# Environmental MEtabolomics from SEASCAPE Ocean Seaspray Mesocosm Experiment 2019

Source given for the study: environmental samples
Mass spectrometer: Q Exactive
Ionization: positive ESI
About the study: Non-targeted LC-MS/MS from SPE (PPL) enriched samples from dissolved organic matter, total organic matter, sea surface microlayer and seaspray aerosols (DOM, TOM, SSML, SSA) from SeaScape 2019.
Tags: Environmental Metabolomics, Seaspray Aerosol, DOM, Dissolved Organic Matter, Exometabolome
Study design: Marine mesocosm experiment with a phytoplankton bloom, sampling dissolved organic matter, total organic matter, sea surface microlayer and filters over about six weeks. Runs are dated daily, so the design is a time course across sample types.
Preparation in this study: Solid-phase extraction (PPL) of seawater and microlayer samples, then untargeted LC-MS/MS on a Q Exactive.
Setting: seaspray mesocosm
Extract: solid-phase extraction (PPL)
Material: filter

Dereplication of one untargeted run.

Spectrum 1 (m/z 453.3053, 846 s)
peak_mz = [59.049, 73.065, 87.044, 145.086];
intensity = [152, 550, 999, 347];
Tentative composition C22H45O9+. This ion alone may not settle the call. Estimated probability 0.86.
Fragment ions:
m/z 145.086 C7H13O3+
m/z 87.044 C4H7O2+
m/z 73.065 C4H9O+
m/z 59.049 C3H7O+

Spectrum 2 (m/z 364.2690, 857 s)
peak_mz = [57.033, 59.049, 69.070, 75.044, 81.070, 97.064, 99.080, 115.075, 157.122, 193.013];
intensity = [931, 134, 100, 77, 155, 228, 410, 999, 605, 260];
C18H38NO6+; most likely C18H34O6 as [M+NH4]+. No structure assigned. Estimated probability 0.99.
Fragment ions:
m/z 157.122 C9H17O2+
m/z 115.075 C6H11O2+
m/z 99.080 C6H11O+
m/z 97.064 C6H9O+
m/z 81.070 C6H9+
m/z 75.044 C3H7O2+
m/z 69.070 C5H9+
m/z 59.049 C3H7O+
m/z 57.033 C3H5O+

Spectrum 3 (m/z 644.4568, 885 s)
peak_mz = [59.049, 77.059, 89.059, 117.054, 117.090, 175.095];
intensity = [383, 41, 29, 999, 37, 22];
C31H66NO12+; most likely C31H62O12 as [M+NH4]+. No structure assigned. Estimated probability 0.92.
Fragment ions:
m/z 117.054 C5H9O3+
m/z 77.059 C3H9O2+
m/z 59.049 C3H7O+

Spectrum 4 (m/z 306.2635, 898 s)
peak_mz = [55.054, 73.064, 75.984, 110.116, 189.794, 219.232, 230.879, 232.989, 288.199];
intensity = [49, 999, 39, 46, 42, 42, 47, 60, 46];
Composition C16H36NO4+; not identified further. Estimated probability 0.90.
Fragment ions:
m/z 73.064 C4H9O+
m/z 55.054 C4H7+

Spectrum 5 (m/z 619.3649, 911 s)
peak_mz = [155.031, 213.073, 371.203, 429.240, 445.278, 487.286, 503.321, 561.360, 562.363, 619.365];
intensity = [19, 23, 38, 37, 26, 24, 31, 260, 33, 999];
No annotation.

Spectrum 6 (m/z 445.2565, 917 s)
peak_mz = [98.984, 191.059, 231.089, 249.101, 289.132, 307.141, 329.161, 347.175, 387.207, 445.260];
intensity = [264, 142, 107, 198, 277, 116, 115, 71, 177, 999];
No annotation.

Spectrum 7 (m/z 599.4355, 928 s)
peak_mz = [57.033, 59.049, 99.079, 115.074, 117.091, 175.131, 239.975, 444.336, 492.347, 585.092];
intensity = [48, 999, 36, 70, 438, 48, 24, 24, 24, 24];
[M+H]+, C30H62O11, CC(COC(C)COC(C)COC(C)COC(C)CO)OCC(C)OCC(C)OCC(C)OCC(C)OCC(C)O, PPG (10) [level 2]. (Organooxygen compounds).
Fragment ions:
m/z 117.091 C6H13O2+
m/z 115.074 C6H11O2+
m/z 99.079 C6H11O+
m/z 59.049 C3H7O+
m/z 57.033 C3H5O+

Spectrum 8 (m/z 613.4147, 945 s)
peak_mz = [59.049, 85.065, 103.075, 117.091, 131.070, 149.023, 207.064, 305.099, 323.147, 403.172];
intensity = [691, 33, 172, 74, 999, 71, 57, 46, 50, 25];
Composition C30H61O12+; not identified further. This ion alone may not settle the call. Estimated probability 0.97.
Fragment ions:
m/z 149.023 C8H5O3+
m/z 131.070 C6H11O3+
m/z 117.091 C6H13O2+
m/z 103.075 C5H11O2+
m/z 59.049 C3H7O+

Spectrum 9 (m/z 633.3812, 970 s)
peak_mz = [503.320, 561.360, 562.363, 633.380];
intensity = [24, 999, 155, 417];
C30H58NaO12+; most likely C30H58O12 as [M+Na]+. No structure assigned. This ion alone may not settle the call. Estimated probability 0.91.
Fragment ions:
m/z 633.380 C30H58NaO12+ precursor
m/z 561.360 C27H54NaO10+

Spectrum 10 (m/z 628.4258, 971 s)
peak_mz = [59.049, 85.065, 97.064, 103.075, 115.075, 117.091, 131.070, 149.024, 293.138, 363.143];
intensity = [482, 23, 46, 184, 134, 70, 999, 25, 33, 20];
C30H62NO12+; most likely C30H58O12 as [M+NH4]+. No structure assigned. Estimated probability 0.97.
Fragment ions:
m/z 131.070 C6H11O3+
m/z 117.091 C6H13O2+
m/z 115.075 C6H11O2+
m/z 103.075 C5H11O2+
m/z 97.064 C6H9O+
m/z 59.049 C3H7O+

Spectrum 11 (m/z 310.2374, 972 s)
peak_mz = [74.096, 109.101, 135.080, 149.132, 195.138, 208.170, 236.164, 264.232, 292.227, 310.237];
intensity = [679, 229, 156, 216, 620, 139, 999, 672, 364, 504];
C18H32NO3+; most likely C18H31NO3 as [M+H]+. No structure assigned. Estimated probability 0.92.
Fragment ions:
m/z 310.237 C18H32NO3+ precursor
m/z 292.227 C18H30NO2+
m/z 264.232 C17H30NO+
m/z 236.164 C14H22NO2+
m/z 208.170 C13H22NO+
m/z 195.138 C12H19O2+
m/z 149.132 C11H17+
m/z 135.080 C9H11O+
m/z 109.101 C8H13+
m/z 74.096 C4H12N+

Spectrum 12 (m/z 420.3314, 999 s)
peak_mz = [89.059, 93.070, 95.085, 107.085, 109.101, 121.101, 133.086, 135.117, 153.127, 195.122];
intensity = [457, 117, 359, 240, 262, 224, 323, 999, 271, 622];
C22H46NO6+; most likely C22H42O6 as [M+NH4]+. No structure assigned. Estimated probability 0.91.
Fragment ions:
m/z 195.122 C8H19O5+
m/z 153.127 C10H17O+
m/z 135.117 C10H15+
m/z 121.101 C9H13+
m/z 109.101 C8H13+
m/z 107.085 C8H11+
m/z 95.085 C7H11+
m/z 93.070 C7H9+

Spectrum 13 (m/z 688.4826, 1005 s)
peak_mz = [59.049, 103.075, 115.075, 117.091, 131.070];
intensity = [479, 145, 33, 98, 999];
C33H70NO13+; most likely C33H66O13 as [M+NH4]+. No structure assigned. Class: Organooxygen compounds. Estimated probability 0.96.
Fragment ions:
m/z 131.070 C6H11O3+
m/z 117.091 C6H13O2+
m/z 103.075 C5H11O2+
m/z 59.049 C3H7O+
Chance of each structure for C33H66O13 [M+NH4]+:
CC(O)COC(C)COC(C)COC(C)COC(C)COC(C)COC(C)COC(C)COC(C)COC(C)COC(C)C(=O)O (in silico) 0.10
CC(O)COC(C)COC(C)COC(C)COC(C)COC(C)COC(C)COC(C)COC(C)COC(C)COCCC(=O)O 0.08
none of these 0.82

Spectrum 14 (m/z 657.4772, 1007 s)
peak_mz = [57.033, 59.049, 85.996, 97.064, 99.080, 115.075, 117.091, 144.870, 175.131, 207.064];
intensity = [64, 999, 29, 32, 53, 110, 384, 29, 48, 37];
C33H68O12, seen as [M+H]+; assigned to PPG (11), CC(O)COC(C)COC(C)COC(C)COC(C)COC(C)COC(C)COC(C)COC(C)COC(C)COC(C)CO. Class: Organooxygen compounds. Estimated probability 0.91.
Fragment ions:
m/z 117.091 C6H13O2+
m/z 115.075 C6H11O2+
m/z 99.080 C6H11O+
m/z 59.049 C3H7O+
m/z 57.033 C3H5O+
Chance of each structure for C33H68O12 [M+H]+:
PPG (11), CC(O)COC(C)COC(C)COC(C)COC(C)COC(C)COC(C)COC(C)COC(C)COC(C)COC(C)CO 0.91
none of these 0.09

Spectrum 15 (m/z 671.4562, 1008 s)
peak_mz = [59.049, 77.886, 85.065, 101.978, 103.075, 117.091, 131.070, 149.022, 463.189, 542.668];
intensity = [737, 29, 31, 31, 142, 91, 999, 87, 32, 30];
Composition C33H67O13+; not identified further. This ion alone may not settle the call. Estimated probability 0.95.
Fragment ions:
m/z 149.022 C8H5O3+
m/z 131.070 C6H11O3+
m/z 117.091 C6H13O2+
m/z 103.075 C5H11O2+
m/z 59.049 C3H7O+

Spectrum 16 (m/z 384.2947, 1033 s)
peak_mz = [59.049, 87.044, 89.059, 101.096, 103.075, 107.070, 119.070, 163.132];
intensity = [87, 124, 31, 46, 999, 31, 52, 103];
C18H42NO7+; most likely C18H38O7 as [M+NH4]+. No structure assigned. Class: Organooxygen compounds. Estimated probability 0.94.
Fragment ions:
m/z 163.132 C8H19O3+
m/z 119.070 C5H11O3+
m/z 103.075 C5H11O2+
m/z 101.096 C6H13O+
m/z 87.044 C4H7O2+
m/z 59.049 C3H7O+
Chance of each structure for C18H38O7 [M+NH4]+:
CCCCOCCOCCOCOCOCCOCCOCCCC (in silico) 0.21
none of these 0.79

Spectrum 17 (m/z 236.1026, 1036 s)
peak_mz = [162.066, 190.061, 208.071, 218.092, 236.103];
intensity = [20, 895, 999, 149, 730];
Composition C11H14N3O3+; not identified further. Estimated probability 1.00.
Fragment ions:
m/z 236.103 C11H14N3O3+ precursor
m/z 218.092 C11H12N3O2+
m/z 208.071 C9H10N3O3+
m/z 190.061 C9H8N3O2+

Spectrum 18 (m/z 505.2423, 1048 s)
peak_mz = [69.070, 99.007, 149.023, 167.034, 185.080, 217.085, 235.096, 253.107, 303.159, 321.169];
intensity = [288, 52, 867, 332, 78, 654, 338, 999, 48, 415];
Tentative composition C27H37O9+. Estimated probability 0.64.
Fragment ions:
m/z 321.169 C18H25O5+
m/z 303.159 C18H23O4+
m/z 253.107 C13H17O5+
m/z 235.096 C13H15O4+
m/z 217.085 C13H13O3+
m/z 185.080 C9H13O4+
m/z 167.034 C8H7O4+
m/z 149.023 C8H5O3+
m/z 99.007 C4H3O3+
m/z 69.070 C5H9+

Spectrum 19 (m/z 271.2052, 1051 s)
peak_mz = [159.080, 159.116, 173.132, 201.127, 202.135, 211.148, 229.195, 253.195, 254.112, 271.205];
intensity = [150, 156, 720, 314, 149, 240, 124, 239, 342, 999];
Composition C19H27O+; not identified further. Estimated probability 1.00.
Fragment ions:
m/z 271.205 C19H27O+ precursor
m/z 253.195 C19H25+
m/z 229.195 C17H25+
m/z 211.148 C16H19+
m/z 202.135 C14H18O+•
m/z 201.127 C14H17O+
m/z 173.132 C13H17+
m/z 159.116 C12H15+
m/z 159.080 C11H11O+

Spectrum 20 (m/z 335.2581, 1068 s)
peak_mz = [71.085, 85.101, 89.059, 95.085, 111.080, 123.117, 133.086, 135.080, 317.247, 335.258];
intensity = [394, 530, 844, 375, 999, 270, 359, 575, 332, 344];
C21H35O3+; most likely C21H34O3 as [M+H]+. No structure assigned. Estimated probability 0.92.
Fragment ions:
m/z 335.258 C21H35O3+ precursor
m/z 317.247 C21H33O2+
m/z 135.080 C9H11O+
m/z 123.117 C9H15+
m/z 111.080 C7H11O+
m/z 95.085 C7H11+
m/z 85.101 C6H13+
m/z 71.085 C5H11+

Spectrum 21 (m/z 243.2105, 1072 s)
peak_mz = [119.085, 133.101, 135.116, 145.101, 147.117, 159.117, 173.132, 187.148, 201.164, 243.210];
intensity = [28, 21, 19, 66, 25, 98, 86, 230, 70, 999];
Composition C18H27+; not identified further. Estimated probability 1.00.
Fragment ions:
m/z 243.210 C18H27+ precursor
m/z 201.164 C15H21+
m/z 187.148 C14H19+
m/z 173.132 C13H17+
m/z 159.117 C12H15+
m/z 147.117 C11H15+
m/z 145.101 C11H13+
m/z 135.116 C10H15+
m/z 133.101 C10H13+
m/z 119.085 C9H11+
Chance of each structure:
CC(=CCO)C1=CC2=C(CCCC1)CCCC2(C)C as [M+H-H2O]+ 0.06
CC1=CCC2(O)C(C)(C)C3CC1C2(C)CC3=C(C)C as [M+H-H2O]+ 0.04
C=C1C=C2CCC3CCCC2(C3C)C2C1C2(C)C as [M+H]+ 0.03
none of these 0.87

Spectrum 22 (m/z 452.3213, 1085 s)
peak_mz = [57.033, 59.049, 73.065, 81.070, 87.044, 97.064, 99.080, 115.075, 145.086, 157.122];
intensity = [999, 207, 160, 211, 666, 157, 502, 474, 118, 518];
C22H46NO8+; most likely C22H42O8 as [M+NH4]+. No structure assigned. Estimated probability 0.94.
Fragment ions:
m/z 157.122 C9H17O2+
m/z 145.086 C7H13O3+
m/z 115.075 C6H11O2+
m/z 99.080 C6H11O+
m/z 97.064 C6H9O+
m/z 87.044 C4H7O2+
m/z 81.070 C6H9+
m/z 73.065 C4H9O+
m/z 59.049 C3H7O+
m/z 57.033 C3H5O+

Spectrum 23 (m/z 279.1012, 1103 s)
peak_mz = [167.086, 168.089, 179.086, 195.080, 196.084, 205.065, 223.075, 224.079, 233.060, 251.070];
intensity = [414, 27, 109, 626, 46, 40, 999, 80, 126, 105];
C18H15O3+; most likely C18H14O3 as [M+H]+. No structure assigned. Estimated probability 0.96.
Fragment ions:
m/z 251.070 C16H11O3+
m/z 233.060 C16H9O2+
m/z 223.075 C15H11O2+
m/z 195.080 C14H11O+
m/z 179.086 C14H11+
m/z 167.086 C13H11+
Chance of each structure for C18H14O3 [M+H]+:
2-ethoxy-3-phenylnaphthalene-1,4-dione, CCOC1=C(c2ccccc2)C(=O)c2ccccc2C1=O 0.34
2-ethoxy-6-phenylnaphthalene-1,4-dione, CCOC1=CC(=O)c2cc(-c3ccccc3)ccc2C1=O 0.12
2-(4-ethoxyphenyl)naphthalene-1,4-dione, CCOc1ccc(C2=CC(=O)c3ccccc3C2=O)cc1 0.05
2-ethoxy-5-phenylnaphthalene-1,4-dione, CCOC1=CC(=O)c2c(cccc2-c2ccccc2)C1=O 0.03
none of these 0.46

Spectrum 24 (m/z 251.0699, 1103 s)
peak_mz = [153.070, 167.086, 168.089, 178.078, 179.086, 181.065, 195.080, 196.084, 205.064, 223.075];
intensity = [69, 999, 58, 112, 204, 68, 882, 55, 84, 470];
Composition C16H11O3+; not identified further. Estimated probability 1.00.
Fragment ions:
m/z 223.075 C15H11O2+
m/z 205.064 C15H9O+
m/z 195.080 C14H11O+
m/z 181.065 C13H9O+
m/z 179.086 C14H11+
m/z 178.078 C14H10+•
m/z 167.086 C13H11+
m/z 153.070 C12H9+

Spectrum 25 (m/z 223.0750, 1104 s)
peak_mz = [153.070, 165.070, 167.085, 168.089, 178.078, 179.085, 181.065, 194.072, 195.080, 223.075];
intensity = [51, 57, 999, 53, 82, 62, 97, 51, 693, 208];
Composition C15H11O2+; not identified further. Estimated probability 1.00.
Fragment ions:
m/z 223.075 C15H11O2+ precursor
m/z 195.080 C14H11O+
m/z 181.065 C13H9O+
m/z 179.085 C14H11+
m/z 167.085 C13H11+
m/z 165.070 C13H9+
m/z 153.070 C12H9+

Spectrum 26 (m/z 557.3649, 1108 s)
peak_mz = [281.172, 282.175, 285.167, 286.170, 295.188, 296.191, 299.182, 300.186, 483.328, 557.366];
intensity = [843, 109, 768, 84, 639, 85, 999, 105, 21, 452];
C28H54NaO9+; most likely C28H54O9 as [M+Na]+. No structure assigned. Estimated probability 0.92.
Fragment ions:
m/z 557.366 C28H54NaO9+ precursor
m/z 299.182 C14H28NaO5+
m/z 295.188 C15H28NaO4+
m/z 285.167 C13H26NaO5+
m/z 281.172 C14H26NaO4+

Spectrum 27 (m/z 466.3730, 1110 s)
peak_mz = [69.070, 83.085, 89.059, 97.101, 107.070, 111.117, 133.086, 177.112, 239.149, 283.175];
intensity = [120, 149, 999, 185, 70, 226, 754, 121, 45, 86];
C24H52NO7+; most likely C24H48O7 as [M+NH4]+. No structure assigned. Class: Organooxygen compounds. Estimated probability 0.98.
Fragment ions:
m/z 283.175 C12H27O7+
m/z 239.149 C10H23O6+
m/z 111.117 C8H15+
m/z 107.070 C4H11O3+
m/z 97.101 C7H13+
m/z 83.085 C6H11+
m/z 69.070 C5H9+
Chance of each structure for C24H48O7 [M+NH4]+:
CCCCCCCCCCC=COCCOCCOCCOCCOCCOCCO (in silico) 0.08
OCCOCCOCCOCCOCCOCCOC1CCCCCCCCCCC1 (in silico) 0.05
none of these 0.87

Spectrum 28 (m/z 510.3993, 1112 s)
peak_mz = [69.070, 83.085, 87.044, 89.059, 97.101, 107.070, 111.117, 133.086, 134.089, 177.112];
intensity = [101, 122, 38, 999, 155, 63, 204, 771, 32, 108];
C26H56NO8+; most likely C26H52O8 as [M+NH4]+. No structure assigned. Class: Organooxygen compounds. Estimated probability 0.97.
Fragment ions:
m/z 177.112 C8H17O4+
m/z 133.086 C6H13O3+
m/z 111.117 C8H15+
m/z 107.070 C4H11O3+
m/z 97.101 C7H13+
m/z 89.059 C4H9O2+
m/z 83.085 C6H11+
m/z 69.070 C5H9+
Chance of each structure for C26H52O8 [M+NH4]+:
CCCCCCCCC=CCCOCCOCCOCCOCCOCCOCCOCCO (in silico) 0.12
2-decyl-1,4,7,10,13,16,19,22-octaoxacyclotetracosane, CCCCCCCCCCC1COCCOCCOCCOCCOCCOCCOCCO1 0.05
none of these 0.83

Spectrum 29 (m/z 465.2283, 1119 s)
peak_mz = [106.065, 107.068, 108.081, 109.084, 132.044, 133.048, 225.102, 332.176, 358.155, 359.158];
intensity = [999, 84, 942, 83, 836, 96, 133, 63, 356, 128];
C29H29N4O2+; most likely C29H28N4O2 as [M+H]+. No structure assigned. Class: Benzene and substituted derivatives. Estimated probability 0.99.
Fragment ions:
m/z 358.155 C22H20N3O2+
m/z 225.102 C14H13N2O+
m/z 132.044 C8H6NO+
m/z 108.081 C7H10N+
m/z 106.065 C7H8N+
Chance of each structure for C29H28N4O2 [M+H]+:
Cc1ccc(NC(=O)Nc2ccc(Cc3ccc(NC(=O)Nc4ccc(C)cc4)cc3)cc2)cc1 0.30
Cc1cccc(NC(=O)Nc2ccc(Cc3ccc(NC(=O)Nc4cccc(C)c4)cc3)cc2)c1 0.22
Cc1ccccc1NC(=O)Nc1ccc(Cc2ccc(NC(=O)Nc3ccccc3C)cc2)cc1 0.07
none of these 0.41

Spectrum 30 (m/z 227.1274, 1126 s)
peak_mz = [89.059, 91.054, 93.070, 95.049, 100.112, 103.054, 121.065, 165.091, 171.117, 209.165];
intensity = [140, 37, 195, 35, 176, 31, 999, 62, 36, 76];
C12H19O4+; most likely C12H18O4 as [M+H]+. No structure assigned. Estimated probability 0.90.
Fragment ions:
m/z 165.091 C10H13O2+
m/z 121.065 C8H9O+
m/z 93.070 C7H9+
m/z 89.059 C4H9O2+
Chance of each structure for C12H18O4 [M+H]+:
2-[2-(2-phenoxyethoxy)ethoxy]ethanol, OCCOCCOCCOc1ccccc1 0.17
none of these 0.83
